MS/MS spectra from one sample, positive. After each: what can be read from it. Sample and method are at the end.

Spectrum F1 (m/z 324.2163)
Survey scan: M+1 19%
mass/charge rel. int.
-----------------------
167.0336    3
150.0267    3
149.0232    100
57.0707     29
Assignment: Likely formula C18H26O4 ([M+NH4]+, ion C18H30NO4+). Likely class: Benzene and substituted derivatives. Confidence 0.96. RT = 59 s Collision energy 30.
Peaks: 149.0232: C8H5O3+; 57.0707: C4H9+

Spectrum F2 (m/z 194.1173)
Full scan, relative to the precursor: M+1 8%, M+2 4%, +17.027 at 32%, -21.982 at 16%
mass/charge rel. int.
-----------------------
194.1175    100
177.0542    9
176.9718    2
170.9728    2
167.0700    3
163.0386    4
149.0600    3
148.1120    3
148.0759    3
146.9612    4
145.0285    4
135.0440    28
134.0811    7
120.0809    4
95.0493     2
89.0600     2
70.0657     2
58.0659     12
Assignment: The ion is C11H16NO2+. Confidence 0.97. RT = 59 s Collision energy 30.
Peaks: 194.1175: precursor; 149.0600: C9H9O2+ (loss of C2H7N); 148.1120: C10H14N+ (loss of CH2O2); 148.0759: C9H10NO+ (loss of C2H6O); 135.0440: C8H7O2+ (loss of C3H9N); 120.0809: C8H10N+ (loss of C3H6O2); 95.0493: C6H7O+ (loss of C5H9NO); 70.0657: C4H8N+; 58.0659: C3H8N+

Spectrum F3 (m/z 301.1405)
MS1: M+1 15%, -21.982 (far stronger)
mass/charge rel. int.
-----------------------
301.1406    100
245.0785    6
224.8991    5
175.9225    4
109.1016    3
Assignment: The ion is C16H22NaO4+. Confidence 0.90. RT = 60 s Collision energy 30.
Peaks: 301.1406: precursor; 245.0785: C12H14NaO4+ (loss of C4H8); 109.1016: C8H13+
Possible structures for C16H22O4 [M+Na]+ (probability): ditert-butyl benzene-1,4-dicarboxylate, CC(C)(C)OC(=O)c1ccc(C(=O)OC(C)(C)C)cc1, p=21%; ditert-butyl benzene-1,3-dicarboxylate, CC(C)(C)OC(=O)c1cccc(C(=O)OC(C)(C)C)c1, p=6%; something else, p=73%

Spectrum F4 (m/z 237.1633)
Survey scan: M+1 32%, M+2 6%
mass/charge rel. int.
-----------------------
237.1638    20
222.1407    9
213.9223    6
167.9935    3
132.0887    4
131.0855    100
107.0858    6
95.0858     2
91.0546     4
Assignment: The ion is C18H21+. Confidence 0.99. RT = 60 s Collision energy 30.
Peaks: 237.1638: precursor; 131.0855: C10H11+; 107.0858: C8H11+

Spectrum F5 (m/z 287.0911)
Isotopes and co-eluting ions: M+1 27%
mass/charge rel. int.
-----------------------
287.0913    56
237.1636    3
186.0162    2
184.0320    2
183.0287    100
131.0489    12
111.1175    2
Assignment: Likely formula C16H14O5 ([M+H]+, ion C16H15O5+). Confidence 0.99. RT = 64 s Collision energy 30.
Peaks: 287.0913: precursor; 183.0287: C8H7O5+; 131.0489: C9H7O+

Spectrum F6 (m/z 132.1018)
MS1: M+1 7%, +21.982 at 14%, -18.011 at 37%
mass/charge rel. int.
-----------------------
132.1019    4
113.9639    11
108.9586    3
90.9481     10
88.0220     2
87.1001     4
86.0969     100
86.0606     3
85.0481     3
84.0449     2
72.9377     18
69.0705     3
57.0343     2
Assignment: Likely formula C6H13NO2 ([M+H]+, ion C6H14NO2+). Likely class: Carboxylic acids and derivatives. Confidence 0.98. RT = 64 s Collision energy 30.
Peaks: 132.1019: precursor; 86.0969: C5H12N+ (loss of CH2O2)
Possible structures for C6H13NO2 [M+H]+ (probability): Leucine, CC(C)CC(N)C(=O)O, p=26%; Isoleucine, CCC(C)C(N)C(=O)O, p=14%; something else, p=60%

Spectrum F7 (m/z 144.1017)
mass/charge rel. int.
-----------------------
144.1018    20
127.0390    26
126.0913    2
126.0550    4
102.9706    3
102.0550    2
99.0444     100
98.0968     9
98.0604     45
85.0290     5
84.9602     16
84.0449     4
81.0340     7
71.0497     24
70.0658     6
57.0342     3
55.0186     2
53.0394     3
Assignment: The ion is C7H14NO2+. Confidence 0.99. RT = 64 s Collision energy 30.
Peaks: 144.1018: precursor; 99.0444: C5H7O2+ (loss of C2H7N); 98.0968: C6H12N+ (loss of CH2O2); 98.0604: C5H8NO+ (loss of C2H6O); 85.0290: C4H5O2+ (loss of C3H9N); 81.0340: C5H5O+ (loss of C2H9NO); 71.0497: C4H7O+ (loss of C3H7NO); 70.0658: C4H8N+ (loss of C3H6O2)

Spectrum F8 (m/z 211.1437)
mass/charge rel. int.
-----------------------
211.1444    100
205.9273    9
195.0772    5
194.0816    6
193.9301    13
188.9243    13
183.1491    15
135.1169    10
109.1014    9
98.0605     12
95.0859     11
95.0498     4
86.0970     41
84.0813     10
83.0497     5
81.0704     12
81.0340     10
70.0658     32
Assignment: Likely formula C11H18N2O2 ([M+H]+, ion C11H19N2O2+). Likely class: Carboxylic acids and derivatives. Confidence 1.00. RT = 65 s Collision energy 30.
Peaks: 211.1444: precursor; 183.1491: C10H19N2O+ (loss of CO); 135.1169: C10H15+ (loss of CH4N2O2); 109.1014: C8H13+; 98.0605: C5H8NO+; 95.0859: C7H11+; 95.0498: C6H7O+; 86.0970: C5H12N+; 84.0813: C5H10N+; 83.0497: C5H7O+; 81.0704: C6H9+; 81.0340: C5H5O+; 70.0658: C4H8N+
Possible structures for C11H18N2O2 [M+H]+ (probability): Cyclo(proline-leucine), CC(C)CC1NC(=O)C2CCCN2C1=O, p=46%; something else, p=54%

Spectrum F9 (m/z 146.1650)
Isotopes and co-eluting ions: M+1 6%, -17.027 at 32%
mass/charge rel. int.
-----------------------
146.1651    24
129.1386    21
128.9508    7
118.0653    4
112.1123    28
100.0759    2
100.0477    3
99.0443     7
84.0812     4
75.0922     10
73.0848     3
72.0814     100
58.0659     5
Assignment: Putatively spermidine (C7H19N3, [M+H]+): NCCCCNCCCN. (Organic nitrogen compounds / Organonitrogen compounds). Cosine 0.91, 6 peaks. RT = 65 s Collision energy 30.
Peaks: 146.1651: precursor; 129.1386: C7H17N2+ (loss of NH3); 75.0922: C3H11N2+ (loss of C4H9N); 72.0814: C4H10N+ (*CCCCN); 58.0659: C3H8N+ (loss of C4H12N2)

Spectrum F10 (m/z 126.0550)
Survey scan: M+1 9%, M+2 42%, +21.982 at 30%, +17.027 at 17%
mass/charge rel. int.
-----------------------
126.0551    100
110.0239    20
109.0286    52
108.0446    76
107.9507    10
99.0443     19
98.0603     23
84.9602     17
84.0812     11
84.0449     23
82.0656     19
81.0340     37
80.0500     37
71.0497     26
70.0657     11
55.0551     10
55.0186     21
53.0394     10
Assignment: The ion is C6H8NO2+. Confidence 0.99. RT = 66 s Collision energy 30.
Peaks: 126.0551: precursor; 110.0239: C5H4NO2+ (loss of CH4); 109.0286: C6H5O2+ (loss of NH3); 108.0446: C6H6NO+ (loss of H2O); 99.0443: C5H7O2+ (loss of HCN); 98.0603: C5H8NO+ (loss of CO); 84.0449: C4H6NO+ (loss of C2H2O); 82.0656: C5H8N+ (loss of CO2); 81.0340: C5H5O+ (loss of CH3NO); 80.0500: C5H6N+ (loss of CH2O2); 71.0497: C4H7O+ (loss of C2HNO); 70.0657: C4H8N+ (loss of C2O2); 55.0551: C4H7+ (loss of C2HNO2); 55.0186: C3H3O+ (loss of C3H5NO); 53.0394: C4H5+ (loss of C2H3NO2)

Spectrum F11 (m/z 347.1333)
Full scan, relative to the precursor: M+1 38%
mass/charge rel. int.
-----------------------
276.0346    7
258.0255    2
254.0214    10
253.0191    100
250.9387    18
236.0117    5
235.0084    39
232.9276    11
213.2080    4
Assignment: Unassigned. RT = 71 s Collision energy 30.

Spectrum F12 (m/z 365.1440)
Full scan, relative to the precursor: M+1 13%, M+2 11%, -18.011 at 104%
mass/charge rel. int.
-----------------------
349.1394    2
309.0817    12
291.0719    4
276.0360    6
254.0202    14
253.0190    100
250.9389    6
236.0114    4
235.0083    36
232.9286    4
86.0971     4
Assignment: Not annotated. RT = 73 s Collision energy 30.

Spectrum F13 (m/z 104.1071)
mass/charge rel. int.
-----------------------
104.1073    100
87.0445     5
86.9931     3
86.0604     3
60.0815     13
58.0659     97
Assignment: The ion is C5H14NO+. Likely class: Organonitrogen compounds. Confidence 1.00. RT = 75 s Collision energy 30.
Peaks: 104.1073: precursor; 60.0815: C3H10N+ (loss of C2H4O); 58.0659: C3H8N+ (loss of C2H6O)

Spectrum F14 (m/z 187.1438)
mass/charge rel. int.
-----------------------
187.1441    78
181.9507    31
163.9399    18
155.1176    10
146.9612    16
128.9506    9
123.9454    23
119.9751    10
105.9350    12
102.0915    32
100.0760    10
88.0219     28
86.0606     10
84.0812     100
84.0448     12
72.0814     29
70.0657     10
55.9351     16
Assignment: The ion is C9H19N2O2+. Confidence 0.94. RT = 75 s Collision energy 30.
Peaks: 187.1441: precursor; 155.1176: C8H15N2O+ (loss of CH4O); 102.0915: C5H12NO+ (loss of C4H7NO); 100.0760: C5H10NO+ (loss of C4H9NO); 86.0606: C4H8NO+; 84.0812: C5H10N+; 84.0448: C4H6NO+; 72.0814: C4H10N+; 70.0657: C4H8N+

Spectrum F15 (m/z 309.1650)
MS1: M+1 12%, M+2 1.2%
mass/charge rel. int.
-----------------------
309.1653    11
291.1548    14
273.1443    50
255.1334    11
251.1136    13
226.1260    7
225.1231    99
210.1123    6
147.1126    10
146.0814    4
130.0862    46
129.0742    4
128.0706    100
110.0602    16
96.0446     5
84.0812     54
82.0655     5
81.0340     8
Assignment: [M+H]+ of fructosyl-lysine (C12H24N2O7); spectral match. NC(CCCCNCC(=O)C(O)C(O)C(O)CO)C(=O)O. (Carboxylic acids and derivatives). RT = 76 s Collision energy 30.
Peaks: 309.1653: precursor; 291.1548: C12H23N2O6+ (loss of H2O); 273.1443: C12H21N2O5+ (loss of 2 H2O); 255.1334: C12H19N2O4+ (loss of 3 H2O); 225.1231: C11H17N2O3+ (loss of CH8O4); 147.1126: C6H15N2O2+ (*NCCCCC(N)C(=O)O); 146.0814: C6H12NO3+; 130.0862: C6H12NO2+ (*CCCCC(N)C(=O)O); 128.0706: C6H10NO2+; 110.0602: C6H8NO+; 96.0446: C5H6NO+; 84.0812: C5H10N+; 82.0655: C5H8N+; 81.0340: C5H5O+

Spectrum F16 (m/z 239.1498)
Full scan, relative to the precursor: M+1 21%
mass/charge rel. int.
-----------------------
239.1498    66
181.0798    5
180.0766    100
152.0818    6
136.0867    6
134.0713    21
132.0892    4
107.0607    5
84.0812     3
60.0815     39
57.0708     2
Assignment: The ion is C11H19N4O2+. Likely class: Carboxylic acids and derivatives. Confidence 0.98. RT = 76 s Collision energy 30.
Peaks: 239.1498: precursor; 180.0766: C8H10N3O2+ (loss of C3H9N); 152.0818: C7H10N3O+ (loss of C4H9NO); 136.0867: C7H10N3+; 134.0713: C7H8N3+; 107.0607: C6H7N2+; 60.0815: C3H10N+

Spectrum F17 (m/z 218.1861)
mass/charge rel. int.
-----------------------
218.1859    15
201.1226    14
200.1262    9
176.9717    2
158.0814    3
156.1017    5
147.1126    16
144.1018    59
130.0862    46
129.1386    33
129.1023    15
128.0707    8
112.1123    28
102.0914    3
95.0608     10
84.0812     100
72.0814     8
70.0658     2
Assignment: Likely formula C10H23N3O2 ([M+H]+, ion C10H24N3O2+). Confidence 0.95. RT = 77 s Collision energy 30.
Peaks: 218.1859: precursor; 147.1126: C6H15N2O2+ (loss of C4H9N); 144.1018: C7H14NO2+ (loss of C3H10N2); 130.0862: C6H12NO2+ (loss of C4H12N2); 129.1386: C7H17N2+ (loss of C3H7NO2); 129.1023: C6H13N2O+ (loss of C4H11NO); 112.1123: C7H14N+; 95.0608: C5H7N2+; 84.0812: C5H10N+; 72.0814: C4H10N+
Possible structures for C10H23N3O2 [M+H]+ (probability): Spermic acid 1, NCCCNCCCCNCCC(=O)O, p=8%; NCCCCNCCCNCCC(=O)O (in silico), p=4%; N-[4-(3-aminopropylamino)butyl]-2-hydroxypropanamide, CC(O)C(=O)NCCCCNCCCN (in silico), p=3%; something else, p=85%

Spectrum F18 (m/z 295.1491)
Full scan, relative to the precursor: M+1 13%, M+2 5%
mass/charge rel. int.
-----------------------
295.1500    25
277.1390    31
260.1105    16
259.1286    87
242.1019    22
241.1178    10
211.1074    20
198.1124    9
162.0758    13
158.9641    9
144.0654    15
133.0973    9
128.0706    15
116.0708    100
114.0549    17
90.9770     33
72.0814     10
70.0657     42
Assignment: Likely formula C11H22N2O7 ([M+H]+, ion C11H23N2O7+). Likely class: Carboxylic acids and derivatives. Confidence 0.99. RT = 77 s Collision energy 30.
Peaks: 295.1500: precursor; 277.1390: C11H21N2O6+ (loss of H2O); 259.1286: C11H19N2O5+ (loss of 2 H2O); 242.1019: C11H16NO5+ (loss of 2 H2O + NH3); 241.1178: C11H17N2O4+ (loss of 3 H2O); 211.1074: C10H15N2O3+ (loss of CH8O4); 198.1124: C10H16NO3+ (loss of CH7NO4); 162.0758: C6H12NO4+; 144.0654: C6H10NO3+; 133.0973: C5H13N2O2+; 128.0706: C6H10NO2+; 116.0708: C5H10NO2+; 114.0549: C5H8NO2+; 72.0814: C4H10N+; 70.0657: C4H8N+
Possible structures for C11H22N2O7 [M+H]+ (probability): NCCCC(NCC(=O)C(O)C(O)C(O)CO)C(=O)O, p=15%; NC(CCCNCC(=O)C(O)C(O)C(O)CO)C(=O)O (in silico), p=12%; NC(CCCNCC1(O)OCC(O)C(O)C1O)C(=O)O, p=4%; something else, p=69%

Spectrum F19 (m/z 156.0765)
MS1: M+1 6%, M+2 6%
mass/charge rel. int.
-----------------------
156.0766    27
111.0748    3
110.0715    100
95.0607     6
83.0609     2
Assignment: The ion is C6H10N3O2+. Likely class: Carboxylic acids and derivatives. Confidence 1.00. RT = 77 s Collision energy 30.
Peaks: 156.0766: precursor; 110.0715: C5H8N3+ (loss of CH2O2); 95.0607: C5H7N2+ (loss of CH3NO2)

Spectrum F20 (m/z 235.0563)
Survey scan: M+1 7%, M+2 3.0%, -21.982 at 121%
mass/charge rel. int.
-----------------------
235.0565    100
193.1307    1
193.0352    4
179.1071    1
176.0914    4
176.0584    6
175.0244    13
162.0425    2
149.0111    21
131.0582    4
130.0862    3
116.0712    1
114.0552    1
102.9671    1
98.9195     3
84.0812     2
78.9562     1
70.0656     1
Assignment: The ion is C6H13KN4NaO2+. This ion alone may not settle the call. Confidence 0.98. RT = 81 s Collision energy 30.
Peaks: 235.0565: precursor; 193.0352: C5H11KN2NaO2+ (loss of CH2N2); 175.0244: C5H9KN2NaO+ (loss of CH4N2O); 162.0425: C6H9KN3+ (loss of H4NNaO2); 149.0111: C5H6KN2O+ (loss of CH7N2NaO); 116.0712: C5H10NO2+; 114.0552: C5H8NO2+; 84.0812: C5H10N+; 70.0656: C4H8N+

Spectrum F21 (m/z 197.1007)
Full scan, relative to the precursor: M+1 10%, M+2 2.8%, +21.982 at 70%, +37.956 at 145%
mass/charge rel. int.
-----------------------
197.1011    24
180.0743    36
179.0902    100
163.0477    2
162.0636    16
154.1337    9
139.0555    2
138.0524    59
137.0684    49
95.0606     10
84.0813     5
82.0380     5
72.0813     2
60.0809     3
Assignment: C6H14N4O2, seen as [M+Na]+. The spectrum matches Arginine, OC(=O)C(N)CCCNC(=N)N (MSI level 2). Class: Organic acids and derivatives / Carboxylic acids and derivatives. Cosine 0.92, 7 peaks. RT = 81 s Collision energy 30.
Peaks: 197.1011: precursor; 180.0743: C6H11N3NaO2+ (loss of NH3); 179.0902: C6H12N4NaO+ (loss of H2O); 138.0524: C5H9NNaO2+ (loss of CH5N3); 137.0684: C5H10N2NaO+ (loss of CH4N2O)

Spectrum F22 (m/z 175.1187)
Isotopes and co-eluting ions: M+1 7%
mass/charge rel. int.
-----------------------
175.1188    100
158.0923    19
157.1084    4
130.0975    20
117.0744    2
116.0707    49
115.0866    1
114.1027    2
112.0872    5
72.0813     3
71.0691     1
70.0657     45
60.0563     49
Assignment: [M+H]+ of Arginine (C6H14N4O2); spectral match. N=C(N)NCCCC(N)C(=O)O. Compound class: Organic acids and derivatives / Carboxylic acids and derivatives. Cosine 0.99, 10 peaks. RT = 82 s Collision energy 30.
Peaks: 175.1188: precursor; 158.0923: C6H12N3O2+ (loss of NH3); 157.1084: C6H13N4O+ (loss of H2O); 130.0975: C5H12N3O+ (loss of CH3NO); 116.0707: C5H10NO2+ (*CCCC(N)C(=O)O); 115.0866: C5H11N2O+ (loss of CH4N2O); 114.1027: C5H12N3+ (loss of CH3NO2); 112.0872: C5H10N3+ (loss of CH5NO2); 72.0813: C4H10N+; 70.0657: C4H8N+

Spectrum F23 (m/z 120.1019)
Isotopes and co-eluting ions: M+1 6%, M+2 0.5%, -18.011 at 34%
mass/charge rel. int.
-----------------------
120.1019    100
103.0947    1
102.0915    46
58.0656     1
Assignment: The ion is C5H14NO2+. Likely class: Organonitrogen compounds. Confidence 1.00. RT = 82 s Collision energy 30.
Peaks: 120.1019: precursor; 102.0915: C5H12NO+ (loss of H2O)

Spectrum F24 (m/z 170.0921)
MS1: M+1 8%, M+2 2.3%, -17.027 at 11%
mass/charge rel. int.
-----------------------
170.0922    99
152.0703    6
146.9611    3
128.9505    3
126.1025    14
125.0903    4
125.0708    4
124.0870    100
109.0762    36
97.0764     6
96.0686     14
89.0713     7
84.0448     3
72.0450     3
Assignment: Neutral formula C7H11N3O2 ([M+H]+); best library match 1-Methyl-L-histidine, SMILES n1cn(C)cc1CC(N)C(=O)O. The isomer 3-methylhistidine (Cn1cncc1CC(N)C(=O)O) fits about as well. Belongs to Organic acids and derivatives > Carboxylic acids and derivatives. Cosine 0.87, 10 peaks. RT = 82 s Collision energy 30.
Peaks: 170.0922: precursor; 125.0708: C6H9N2O+ (loss of CH3NO); 124.0870: C6H10N3+ (loss of CH2O2); 109.0762: C6H9N2+ (loss of CH3NO2); 97.0764: C5H9N2+ (loss of C2H3NO2); 89.0713: C3H9N2O+ (loss of C4H3NO); 72.0450: C3H6NO+ (loss of C4H6N2O)

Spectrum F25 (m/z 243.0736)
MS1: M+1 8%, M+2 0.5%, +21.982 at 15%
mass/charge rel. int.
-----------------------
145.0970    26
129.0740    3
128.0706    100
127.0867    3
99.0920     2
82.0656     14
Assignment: Likely formula C6H15N2O6P ([M+H]+, ion C6H16N2O6P+). Likely class: Carboxylic acids and derivatives. Confidence 0.99. RT = 83 s Collision energy 30.
Peaks: 145.0970: C6H13N2O2+ (loss of H3PO4); 128.0706: C6H10NO2+; 82.0656: C5H8N+
Possible structures for C6H15N2O6P [M+H]+ (probability): 5-phosphonooxy-lysine, NCC(CCC(N)C(=O)O)OP(=O)(O)O, p=33%; something else, p=67%

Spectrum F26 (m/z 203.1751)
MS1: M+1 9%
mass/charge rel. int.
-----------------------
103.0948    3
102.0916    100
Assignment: The ion is C10H23N2O2+. Confidence 1.00. RT = 83 s Collision energy 30.
Peaks: 102.0916: C5H12NO+

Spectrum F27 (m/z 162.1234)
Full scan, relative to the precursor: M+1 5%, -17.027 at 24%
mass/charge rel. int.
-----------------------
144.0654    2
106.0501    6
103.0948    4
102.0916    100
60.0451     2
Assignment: The ion is C6H16N3O2+. Confidence 0.99. RT = 83 s Collision energy 30.
Peaks: 102.0916: C5H12NO+ (loss of CH4N2O)

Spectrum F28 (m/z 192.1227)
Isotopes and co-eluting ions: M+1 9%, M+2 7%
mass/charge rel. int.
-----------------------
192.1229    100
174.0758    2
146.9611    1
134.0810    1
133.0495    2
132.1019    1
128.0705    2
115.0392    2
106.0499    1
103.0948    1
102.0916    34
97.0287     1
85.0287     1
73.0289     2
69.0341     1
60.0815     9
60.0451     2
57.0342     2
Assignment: The ion is C8H18NO4+. Confidence 1.00. RT = 84 s Collision energy 30.
Peaks: 192.1229: precursor; 133.0495: C5H9O4+ (loss of C3H9N); 128.0705: C6H10NO2+ (loss of C2H8O2); 115.0392: C5H7O3+ (loss of C3H11NO); 102.0916: C5H12NO+ (loss of C3H6O3); 73.0289: C3H5O2+; 60.0815: C3H10N+; 60.0451: C2H6NO+; 57.0342: C3H5O+

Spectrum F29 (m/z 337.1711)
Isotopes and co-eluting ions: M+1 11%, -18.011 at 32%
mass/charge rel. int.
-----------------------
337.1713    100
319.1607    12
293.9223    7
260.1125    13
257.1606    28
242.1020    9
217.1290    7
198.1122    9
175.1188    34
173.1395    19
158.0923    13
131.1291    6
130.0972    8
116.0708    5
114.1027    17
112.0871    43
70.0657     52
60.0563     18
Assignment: Likely formula C12H24N4O7 ([M+H]+, ion C12H25N4O7+). Confidence 0.99. RT = 84 s Collision energy 30.
Peaks: 337.1713: precursor; 319.1607: C12H23N4O6+ (loss of H2O); 260.1125: C11H18NO6+ (loss of CH7N3O); 257.1606: C11H21N4O3+ (loss of CH4O4); 242.1020: C11H16NO5+ (loss of CH9N3O2); 217.1290: C8H17N4O3+; 198.1122: C10H16NO3+; 175.1188: C6H15N4O2+; 173.1395: C7H17N4O+; 158.0923: C6H12N3O2+; 131.1291: C5H15N4+; 130.0972: C5H12N3O+; 116.0708: C5H10NO2+; 114.1027: C5H12N3+; 112.0871: C5H10N3+; 70.0657: C4H8N+
Possible structures for C12H24N4O7 [M+H]+ (probability): N2-Fructopyranosylarginine, N=C(N)NCCCC(NCC1(O)OCC(O)C(O)C1O)C(=O)O, p=22%; NC(N)=NCCCC(NCC(=O)C(O)C(O)C(O)CO)C(=O)O, p=9%; NC(N)=NCCCC(NC1C(O)OC(CO)C(O)C1O)C(=O)O, p=5%; something else, p=64%

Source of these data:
Species: Mus musculus
Instrument: Thermo Q Exactive Orbitrap
This injection: method: positive mode; material: kidney; treatment: unilateral ischemia-reperfusion (UIR); strain: C57BL/6; time: day 21 after surgery
Dataset: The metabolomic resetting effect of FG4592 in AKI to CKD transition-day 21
